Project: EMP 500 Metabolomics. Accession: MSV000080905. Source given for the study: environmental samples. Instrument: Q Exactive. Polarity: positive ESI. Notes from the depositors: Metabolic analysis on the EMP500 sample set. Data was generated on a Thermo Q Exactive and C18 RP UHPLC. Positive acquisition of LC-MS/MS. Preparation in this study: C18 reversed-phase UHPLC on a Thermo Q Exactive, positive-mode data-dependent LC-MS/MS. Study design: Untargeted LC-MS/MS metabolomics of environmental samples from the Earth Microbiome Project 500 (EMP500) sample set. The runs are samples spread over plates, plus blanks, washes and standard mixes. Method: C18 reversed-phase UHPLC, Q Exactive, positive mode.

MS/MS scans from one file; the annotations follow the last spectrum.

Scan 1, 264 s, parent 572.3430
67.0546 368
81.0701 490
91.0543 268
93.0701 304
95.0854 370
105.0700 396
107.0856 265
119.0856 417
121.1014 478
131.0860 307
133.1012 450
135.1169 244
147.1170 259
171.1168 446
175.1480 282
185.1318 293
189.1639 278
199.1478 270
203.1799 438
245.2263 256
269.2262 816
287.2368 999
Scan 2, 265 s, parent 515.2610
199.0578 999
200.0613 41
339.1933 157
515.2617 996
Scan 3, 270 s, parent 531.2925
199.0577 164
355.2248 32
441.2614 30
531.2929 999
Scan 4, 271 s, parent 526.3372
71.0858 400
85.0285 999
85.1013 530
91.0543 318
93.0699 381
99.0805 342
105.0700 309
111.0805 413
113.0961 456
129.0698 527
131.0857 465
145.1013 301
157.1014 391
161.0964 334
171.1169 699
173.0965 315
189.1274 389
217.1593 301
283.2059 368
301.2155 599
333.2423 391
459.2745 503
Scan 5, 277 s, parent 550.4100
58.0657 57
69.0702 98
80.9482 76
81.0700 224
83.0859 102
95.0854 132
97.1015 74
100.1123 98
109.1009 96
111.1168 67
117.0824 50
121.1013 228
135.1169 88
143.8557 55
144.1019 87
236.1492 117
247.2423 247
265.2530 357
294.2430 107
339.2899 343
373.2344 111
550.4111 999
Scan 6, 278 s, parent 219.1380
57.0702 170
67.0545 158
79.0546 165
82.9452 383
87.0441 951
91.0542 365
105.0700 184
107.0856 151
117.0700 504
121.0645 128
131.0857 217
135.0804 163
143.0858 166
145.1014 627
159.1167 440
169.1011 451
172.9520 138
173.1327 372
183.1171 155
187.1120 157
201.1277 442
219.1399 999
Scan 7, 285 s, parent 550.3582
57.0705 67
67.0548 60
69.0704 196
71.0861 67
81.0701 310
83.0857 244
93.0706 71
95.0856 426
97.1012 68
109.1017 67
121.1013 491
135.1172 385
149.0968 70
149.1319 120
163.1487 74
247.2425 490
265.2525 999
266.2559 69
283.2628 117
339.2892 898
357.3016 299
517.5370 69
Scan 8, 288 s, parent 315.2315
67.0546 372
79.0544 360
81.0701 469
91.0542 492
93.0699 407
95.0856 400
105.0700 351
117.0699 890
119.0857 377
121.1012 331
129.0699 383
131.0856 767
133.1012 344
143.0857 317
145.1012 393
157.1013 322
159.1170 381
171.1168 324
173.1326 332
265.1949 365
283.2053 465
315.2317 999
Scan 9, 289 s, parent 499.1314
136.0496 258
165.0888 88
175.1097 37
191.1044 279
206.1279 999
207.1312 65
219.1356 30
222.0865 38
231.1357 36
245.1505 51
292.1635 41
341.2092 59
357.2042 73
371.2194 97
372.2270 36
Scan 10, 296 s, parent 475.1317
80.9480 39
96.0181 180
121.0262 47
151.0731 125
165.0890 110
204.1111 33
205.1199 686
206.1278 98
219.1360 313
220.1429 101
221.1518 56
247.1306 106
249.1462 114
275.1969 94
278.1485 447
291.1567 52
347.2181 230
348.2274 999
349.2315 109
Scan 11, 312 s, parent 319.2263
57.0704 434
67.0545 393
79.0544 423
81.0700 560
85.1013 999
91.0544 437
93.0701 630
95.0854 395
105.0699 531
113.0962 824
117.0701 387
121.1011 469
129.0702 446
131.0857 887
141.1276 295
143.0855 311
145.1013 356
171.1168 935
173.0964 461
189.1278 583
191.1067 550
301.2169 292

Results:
1 (572.3430): C29H50NO10+; most likely C29H46O10 as [M+NH4]+. No structure assigned.
Assigned peaks: 67.0546 C5H7+; 81.0701 C6H9+; 91.0543 C7H7+; 93.0701 C7H9+; 95.0854 C7H11+; 105.0700 C8H9+; 107.0856 C8H11+; 119.0856 C9H11+; 121.1014 C9H13+; 131.0860 C10H11+; 133.1012 C10H13+; 135.1169 C10H15+; 147.1170 C11H15+; 171.1168 C13H15+; 175.1480 C13H19+; 185.1318 C14H17+; 189.1639 C14H21+; 199.1478 C15H19+; 203.1799 C15H23+; 245.2263 C18H29+; 269.2262 C20H29+; 287.2368 C20H31O+
2 (515.2610): C27H40NaO8+; most likely C27H40O8 as [M+Na]+. No structure assigned. Likely class: Prenol lipids.
Assigned peaks: 199.0578 C7H12NaO5+; 339.1933 C20H28NaO3+; 515.2617 precursor
3 (531.2925): C28H44NaO8+; most likely C28H44O8 as [M+Na]+. No structure assigned.
Assigned peaks: 199.0577 C7H12NaO5+; 355.2248 C21H32NaO3+; 441.2614 C25H38NaO5+ loss of C3H6O3; 531.2929 precursor
4 (526.3372): Composition C28H48NO8+; not identified further.
Assigned peaks: 71.0858 C5H11+; 85.0285 C4H5O2+; 85.1013 C6H13+; 91.0543 C7H7+; 93.0699 C7H9+; 99.0805 C6H11O+; 105.0700 C8H9+; 111.0805 C7H11O+; 113.0961 C7H13O+; 129.0698 C10H9+; 131.0857 C10H11+; 145.1013 C11H13+; 157.1014 C12H13+; 161.0964 C11H13O+; 171.1169 C13H15+; 173.0965 C12H13O+; 189.1274 C13H17O+; 217.1593 C15H21O+; 283.2059 C20H27O+; 301.2155 C20H29O2+; 333.2423 C21H33O3+; 459.2745 C27H39O6+ loss of CH9NO2
5 (550.4100): lyso-DGTS or lyso-DGTA betaine lipid; LDGTS 22:4; C32H55NO6; [M+H]+.
Assigned peaks: 58.0657 C3H8N+; 69.0702 C5H9+; 81.0700 C6H9+; 83.0859 C6H11+; 95.0854 C7H11+; 97.1015 C7H13+; 100.1123 C6H14N+; 109.1009 C8H13+; 111.1168 C8H15+; 121.1013 C9H13+; 135.1169 C10H15+; 144.1019 C7H14NO2+; 236.1492 C10H22NO5+; 247.2423 C18H31+; 265.2530 C18H33O+; 294.2430 C18H32NO2+; 339.2899 C21H39O3+; 550.4111 precursor
6 (219.1380): Unassigned.
7 (550.3582): C27H52NO10+; most likely C27H48O10 as [M+NH4]+. No structure assigned.
Candidates for C27H48O10 [M+NH4]+, with the chance of each: CCCCCCCCC=CCCCCCCCC(=O)OCC(O)COC1OC(C(=O)O)C(O)C(O)C1O (in silico): 0.06; CCCCCCCCC=CCCCCCCCC(=O)OCC(CO)OC1OC(C(=O)O)C(O)C(O)C1O (in silico): 0.06; not listed: 0.88
Assigned peaks: 57.0705 C4H9+; 67.0548 C5H7+; 69.0704 C5H9+; 71.0861 C5H11+; 81.0701 C6H9+; 83.0857 C6H11+; 93.0706 C7H9+; 95.0856 C7H11+; 97.1012 C7H13+; 109.1017 C8H13+; 121.1013 C9H13+; 135.1172 C10H15+; 149.0968 C10H13O+; 149.1319 C11H17+; 163.1487 C12H19+; 247.2425 C18H31+; 265.2525 C18H33O+; 283.2628 C18H35O2+; 339.2892 C21H39O3+; 357.3016 C21H41O4+
8 (315.2315): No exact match. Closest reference: FA 20:5;O ([M+H-H2O]+ 301.2162), shifted by +14.0157 (+CH2). Ion formula C21H31O2+. Most simply one more CH2 (methylated form or homolog), position undetermined.
Assigned peaks: 67.0546 C5H7+; 79.0544 C6H7+; 81.0701 C6H9+; 91.0542 C7H7+; 93.0699 C7H9+; 95.0856 C7H11+; 105.0700 C8H9+; 117.0699 C9H9+; 119.0857 C9H11+; 121.1012 C9H13+; 129.0699 C10H9+; 131.0856 C10H11+; 133.1012 C10H13+; 143.0857 C11H11+; 145.1012 C11H13+; 157.1013 C12H13+; 159.1170 C12H15+; 171.1168 C13H15+; 173.1326 C13H17+; 265.1949 C20H25+ loss of CH6O2; 283.2053 C20H27O+ loss of CH4O; 315.2317 precursor
9 (499.1314): Not annotated.
10 (475.1317): Not annotated.
11 (319.2263): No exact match. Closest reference: FA 20:4;O ([M+H-H2O]+ 303.2319), shifted by +15.9949 (+O). That gives C20H31O3+. Treat the relationship as a lead only.
Assigned peaks: 57.0704 C4H9+; 67.0545 C5H7+; 79.0544 C6H7+; 81.0700 C6H9+; 91.0544 C7H7+; 93.0701 C7H9+; 95.0854 C7H11+; 105.0699 C8H9+; 117.0701 C9H9+; 121.1011 C9H13+; 129.0702 C10H9+; 131.0857 C10H11+; 143.0855 C11H11+; 145.1013 C11H13+; 171.1168 C13H15+; 173.0964 C12H13O+; 189.1278 C13H17O+; 301.2169 C20H29O2+ loss of H2O
